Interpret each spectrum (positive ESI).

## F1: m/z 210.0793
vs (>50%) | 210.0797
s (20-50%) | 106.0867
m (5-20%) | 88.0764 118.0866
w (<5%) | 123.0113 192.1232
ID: Ion formula probably C7H16NO4S+. It comes off at 0.8 min. Energy setting: 25.
Fragment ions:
  88.0764: C4H10NO+
  106.0867: C4H12NO2+
  118.0866: C5H12NO2+ (C2H4O2S lost)
  123.0113: C3H7O3S+ (C4H9NO lost)
  210.0797: C7H16NO4S+ (precursor)
Chance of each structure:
  25% 3-[bis(2-hydroxyethyl)amino]propane-1-sulfonic acid, O=S(=O)(O)CCCN(CCO)CCO as [M+H-H2O]+
  9% 2-[bis(2-hydroxyethyl)amino]-3-sulfanylpropanoic acid, O=C(O)C(CS)N(CCO)CCO as [M+H]+
  66% not listed

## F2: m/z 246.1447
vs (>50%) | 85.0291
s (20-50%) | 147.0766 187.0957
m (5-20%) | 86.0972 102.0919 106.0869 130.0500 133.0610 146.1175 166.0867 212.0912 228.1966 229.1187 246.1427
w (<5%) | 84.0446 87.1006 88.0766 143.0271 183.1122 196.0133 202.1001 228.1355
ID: C10H20N3O4+ fits the precursor and fragments; [M+H]+ of C10H19N3O4. Structure not assigned. It comes off at 0.8 min. Energy setting: 25.
Fragment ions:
  85.0291: C4H5O2+
  86.0972: C5H12N+
  102.0919: C5H12NO+
  106.0869: C4H12NO2+
  130.0500: C5H8NO3+
  133.0610: C4H9N2O3+
  146.1175: C7H16NO2+
  147.0766: C5H11N2O3+ (C5H9NO lost)
  166.0867: C9H12NO2+ (CH8N2O2 lost)
  229.1187: C10H17N2O4+ (NH3 lost)

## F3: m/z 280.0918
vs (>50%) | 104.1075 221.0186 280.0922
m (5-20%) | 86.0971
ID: C8H20NO6P, seen as [M+Na]+; assigned to Glycero-3-phosphocholine, C[N+](C)(C)CCOP(=O)([O-])OCC(O)CO. Likely class: Glycerophospholipids. It comes off at 0.8 min. Energy setting: 25.
Fragment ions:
  86.0971: C5H12N+
  104.1075: C5H14NO+ choline
  221.0186: C5H11NaO6P+ (C3H9N lost)
  280.0922: C8H20NNaO6P+ (precursor)
Chance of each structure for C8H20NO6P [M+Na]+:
  98% Glycero-3-phosphocholine, C[N+](C)(C)CCOP(=O)([O-])OCC(O)CO
  2% not listed

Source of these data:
Organism or sample type: Homo sapiens
Mass spectrometer: Thermo Q Exactive Orbitrap
Sample: blank or medium control
This injection: extract: methanol-chloroform lipid extraction; material: renal cancer cells; strain: RCC4; genotype: control shRNA (shNC); method: positive ion mode; medium: DMEM with 10% fetal bovine serum
Data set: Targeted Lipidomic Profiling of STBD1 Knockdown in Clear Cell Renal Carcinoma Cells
